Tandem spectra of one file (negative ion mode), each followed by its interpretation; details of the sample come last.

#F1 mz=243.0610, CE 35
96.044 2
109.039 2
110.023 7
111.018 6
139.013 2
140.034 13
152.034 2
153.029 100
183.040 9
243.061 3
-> Level 2: Pseudouridine | C9H12N2O6 | [M-H]- | OCC1OC(c2cnc(O)nc2O)C(O)C1O. Retention time: 5.7 min.

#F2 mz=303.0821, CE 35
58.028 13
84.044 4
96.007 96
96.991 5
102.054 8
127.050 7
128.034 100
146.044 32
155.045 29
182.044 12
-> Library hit: spaglumic acid; C11H16N2O8; [M-H]-; CC(=O)NC(CC(=O)O)C(=O)NC(CCC(=O)O)C(=O)O. Compound class: Organic acids and derivatives / Carboxylic acids and derivatives. Retention time: 9.9 min.

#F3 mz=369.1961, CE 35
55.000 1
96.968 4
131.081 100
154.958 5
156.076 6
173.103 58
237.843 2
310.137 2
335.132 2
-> Ion formula C12H26N8NaO4-; adduct and structure open. Another ion of the same compound would help confirm this. Estimated probability 0.98. Retention time: 13.1 min.
Peaks:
156.076 C4H11N3NaO2-
173.103 C4H14N4NaO2-

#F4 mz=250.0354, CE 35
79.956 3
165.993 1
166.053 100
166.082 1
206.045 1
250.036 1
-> Best formula C8H10FNO7 as [M-H]-; not identified further. Retention time: 27.8 min.
Peaks:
166.053 C5H9FNO4- (C3O3 lost)
250.036 precursor

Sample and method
Source: Mus musculus
MS platform: Thermo Q Exactive Orbitrap
Preparation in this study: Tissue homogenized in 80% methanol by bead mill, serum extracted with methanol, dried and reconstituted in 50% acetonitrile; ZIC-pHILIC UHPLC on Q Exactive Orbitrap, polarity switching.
Time: embryonic day 12
Treatment: 13C-glucose infusion of dam for 3 hours
Material: fetal heart
Genotype: Akita diabetic dam
Health: diabetic pregnancy (hyperglycemic)
Title: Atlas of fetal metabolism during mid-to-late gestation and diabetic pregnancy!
